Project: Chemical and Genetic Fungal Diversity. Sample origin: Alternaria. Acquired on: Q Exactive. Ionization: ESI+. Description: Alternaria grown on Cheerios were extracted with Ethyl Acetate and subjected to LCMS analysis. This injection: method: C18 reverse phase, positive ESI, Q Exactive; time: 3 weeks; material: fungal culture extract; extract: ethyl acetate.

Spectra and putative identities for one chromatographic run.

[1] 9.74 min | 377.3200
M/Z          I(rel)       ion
69.070       100          C5H9+
377.320      49           C28H41+ precursor
251.179      34           C19H23+ (loss of C9H18)
157.101      33           C12H13+
83.085       28           C6H11+
159.117      25           C12H15+
57.070       19           C4H9+
81.070       17           C6H9+
252.186      17
95.085       10           C7H11+
145.101      10           C11H13+
197.132      9            C15H17+ (loss of C13H24)
125.132      9            C9H17+
183.117      9            C14H15+ (loss of C14H26)
211.148      8            C16H19+ (loss of C12H22)
253.194      8            C19H25+ (loss of C9H16)
209.132      7            C16H17+ (loss of C12H24)
109.101      7            C8H13+
147.117      7            C11H15+
171.117      7            C13H15+
107.085      6            C8H11+
223.148      6            C17H19+ (loss of C11H22)
195.117      6            C15H15+ (loss of C13H26)
155.085      6            C12H11+
121.101      6
135.117      5            C10H15+
237.164      5            C18H21+ (loss of C10H20)
169.101      5            C13H13+
105.070      5            C8H9+
131.086      5            C10H11+
143.085      5            C11H11+
199.148      5            C15H19+ (loss of C13H22)
293.226      5            C22H29+ (loss of C6H12)
93.070       5            C7H9+
225.163      5            C17H21+ (loss of C11H20)
55.055       5            C4H7+
Annotation: Composition C28H41+; not identified further. Likely class: Steroids and steroid derivatives.

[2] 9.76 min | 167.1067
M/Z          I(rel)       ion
167.106      100          C10H15O2+ precursor
125.060      67           C7H9O2+ (loss of C3H6)
121.101      54
79.054       40           C6H7+ (loss of C4H8O2)
125.082      32
93.070       24           C7H9+ (loss of C3H6O2)
111.044      20           C6H7O2+ (loss of C4H8)
149.096      20           C10H13O+ (loss of H2O)
97.065       18           C6H9O+ (loss of C4H6O)
81.070       18           C6H9+ (loss of C4H6O2)
124.087      12
123.080      11           C8H11O+ (loss of C2H4O)
67.054       9            C5H7+ (loss of C5H8O2)
109.076      8
150.102      8
107.085      7            C8H11+ (loss of C2H4O2)
131.085      7            C10H11+ (loss of 2 H2O)
107.049      6            C7H7O+ (loss of C3H8O)
126.064      5
122.104      5
91.054       5            C7H7+ (loss of C3H8O2)
95.085       5            C7H11+ (loss of C3H4O2)
59.061       4
126.102      4
127.039      3
85.028       3            C4H5O2+ (loss of C6H10)
83.060       3
149.059      3
85.076       3
69.070       3            C5H9+ (loss of C5H6O2)
84.081       3
121.065      3            C8H9O+ (loss of C2H6O)
143.070      3
150.055      3
83.049       3
56.050       3
Annotation: Composition C10H15O2+; not identified further.

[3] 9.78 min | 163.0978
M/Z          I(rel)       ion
122.071      100          C6H8N3+ (loss of C2H3N)
163.098      95           C8H11N4+ precursor
123.079      52           C6H9N3+•
82.053       50
81.045       48           C4H5N2+ (loss of C4H6N2)
54.034       43           C3H4N+ (loss of C5H7N3)
136.087      26           C7H10N3+ (loss of HCN)
140.082      26
145.065      16
121.064      11           C6H7N3+•
117.070      9
135.081      9
95.060       9            C5H7N2+ (loss of C3H4N2)
93.070       8
107.085      8
123.055      7
79.054       6            C6H7+ (loss of C2H4N4)
105.070      5
123.045      4
120.056      4
121.076      4
105.034      3
91.054       3
146.071      3
135.104      3
68.050       3
124.082      3
83.060       2
107.049      2
95.086       2
98.071       2
120.081      2
80.037       2
122.096      2
Annotation: Composition C8H11N4+; not identified further.

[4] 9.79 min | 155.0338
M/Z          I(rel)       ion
137.023      100          C7H5O3+ (loss of H2O)
127.039      60           C6H7O3+ (loss of CO)
109.028      43           C6H5O2+ (loss of CH2O2)
114.091      27
113.017      13
58.065       11
155.034      9            C7H7O4+ precursor
110.071      8
114.016      7
138.027      6
114.102      5
90.001       5
112.087      4
112.039      4
67.054       4
81.034       3
128.042      3
91.000       3
72.081       3
69.045       3
111.092      3
98.047       2
112.048      2
99.006       2
110.031      2
81.070       2
83.060       2
97.076       2
109.065      2
109.101      2
53.039       2
Annotation: Ion C7H7O4+, likely [M+H]+ of C7H6O4; structure open.
Candidates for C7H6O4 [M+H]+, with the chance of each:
Xylaric acid, O=C(O)Cc1coccc1=O (0.08)
2,3-Dihydroxybenzoic acid, O=C(O)c1cccc(O)c1O (0.05)
3,7-Dihydroxytropolone, O=c1c(O)cccc(O)c1O (0.03)
none of these (0.84)

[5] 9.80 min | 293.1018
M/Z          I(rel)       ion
257.081      100          C15H13O4+ (loss of 2 H2O)
275.091      35           C15H15O5+ (loss of H2O)
229.086      21           C14H13O3+ (loss of CH2O2 + H2O)
258.084      8
201.091      6
239.070      5            C15H11O3+ (loss of 3 H2O)
293.102      5            C15H17O6+ precursor
213.091      5            C14H13O2+ (loss of CH4O4)
231.102      4            C14H15O3+ (loss of CH2O3)
211.075      3
81.070       3
197.060      3
276.095      3
203.107      3            C13H15O2+ (loss of C2H2O4)
275.200      3
59.049       3
137.060      2
243.066      2
247.096      2            C14H15O4+ (loss of CH2O2)
95.085       2
69.034       2            C4H5O+
101.060      2
225.055      2
Annotation: C15H16O6, [M+H]+: Altenuene or an isomer (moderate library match). COc1cc(O)c2c(c1)C1=CC(O)C(O)CC1(C)OC2=O. Class: Organoheterocyclic compounds > Benzopyrans.

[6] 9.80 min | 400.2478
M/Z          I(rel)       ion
201.164      100          C15H21+ (loss of C9H13NO4)
196.097      42           C10H14NO3+
400.244      35           C24H34NO4+ precursor
145.101      33           C11H13+
105.070      27           C8H9+
107.085      23           C8H11+
200.092      20
382.233      18
178.086      18           C10H12NO2+
159.117      17           C12H15+
81.070       16           C6H9+
188.055      14
84.044       13           C4H6NO+
121.101      12
95.086       12           C7H11+
119.086      12           C9H11+
73.028       11
109.101      11           C8H13+
156.066      10           C7H10NO3+
131.085      9            C10H11+
173.132      9            C13H17+
69.988       9
93.069       9            C7H9+
152.070      8            C8H10NO2+
182.081      8            C9H12NO3+
372.253      8
149.132      8
79.054       8            C6H7+
147.117      8            C11H15+
57.070       8
229.195      7
239.179      7
202.167      7
332.185      7            C19H26NO4+ (loss of C5H8)
161.132      7            C12H17+
152.034      7            C7H6NO3+
Annotation: C24H33NO4, [M+H]+: Altersetin or an isomer (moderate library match). CC=CC=CC1C=CC2CC(C)CCC2C1(C)C(O)=C1C(=O)C(C(C)O)N=C1O Could also be CC=CC=CC1C=CC2CC(C)CCC2C1(C)C(=O)c1c(O)[nH]c(C(C)O)c1O. Class: Pyrrolines.

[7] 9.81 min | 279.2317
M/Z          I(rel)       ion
81.070       100          C6H9+ (loss of C12H22O2)
95.085       100          C7H11+ (loss of C11H20O2)
67.054       71           C5H7+
279.231      43           C18H31O2+ precursor
109.101      38           C8H13+ (loss of C10H18O2)
123.117      25           C9H15+ (loss of C9H16O2)
137.132      18           C10H17+ (loss of C8H14O2)
93.070       13           C7H9+ (loss of C11H22O2)
135.117      12           C10H15+ (loss of C8H16O2)
173.132      12
69.070       12           C5H9+
107.085      12           C8H11+ (loss of C10H20O2)
83.085       11           C6H11+ (loss of C12H20O2)
121.101      11
140.034      10
149.023      9
147.117      7            C11H15+ (loss of C7H16O2)
97.101       7            C7H13+ (loss of C11H18O2)
131.085      7            C10H11+ (loss of C8H20O2)
149.132      7            C11H17+ (loss of C7H14O2)
209.154      7            C13H21O2+ (loss of C5H10)
261.221      6            C18H29O+ (loss of H2O)
79.054       6            C6H7+
151.148      6            C11H19+ (loss of C7H12O2)
55.055       6            C4H7+
119.086      5            C9H11+ (loss of C9H20O2)
99.080       5            C6H11O+ (loss of C12H20O)
219.056      5
195.138      5            C12H19O2+ (loss of C6H12)
187.148      5
243.210      5            C18H27+ (loss of 2 H2O)
133.101      5            C10H13+ (loss of C8H18O2)
105.070      4            C8H9+ (loss of C10H22O2)
159.116      4
71.086       4            C5H11+
163.148      4            C12H19+ (loss of C6H12O2)
Annotation: Composition C18H31O2+; not identified further. Likely class: Fatty Acyls. Possibly formed in the source.

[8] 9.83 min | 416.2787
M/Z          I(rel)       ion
200.092      100          C9H14NO4+
398.268      99           C25H36NO3+ (loss of H2O)
58.065       70           C3H8N+
134.096      35           C9H12N+
156.102      33           C8H14NO2+
312.170      31
119.085      28           C9H11+
168.102      27           C9H14NO2+
143.081      23
380.258      20           C25H34NO2+ (loss of 2 H2O)
399.272      18
344.221      16           C21H30NO3+ (loss of C4H8O)
214.107      15           C10H16NO4+
171.149      15
326.211      15           C21H28NO2+ (loss of C4H10O2)
161.133      14           C12H17+
256.181      14           C18H24O+•
238.155      13           C14H22O3+•
416.283      12           C25H38NO4+ precursor
199.145      11
313.173      11
304.165      11
115.087      10
302.211      10           C19H28NO2+ (loss of C6H10O2)
182.117      10           C10H16NO2+
189.102      9
163.148      9            C12H19+
217.097      9
225.164      9            C17H21+ (loss of C8H17NO4)
86.096       8            C5H12N+
132.080      7            C9H10N+
330.180      7
302.150      7
182.081      7            C9H12NO3+
213.164      7            C16H21+
201.095      6
Annotation: Ion C25H38NO4+, likely [M+H]+ of C25H37NO4; structure open.
Candidates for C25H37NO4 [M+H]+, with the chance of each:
CC1CC(C)C2C(C=CC(C3(C)OC3C)C2C(=O)C2=C(O)C(C(C)C)N(C)C2=O)C1 (0.27)
none of these (0.73)
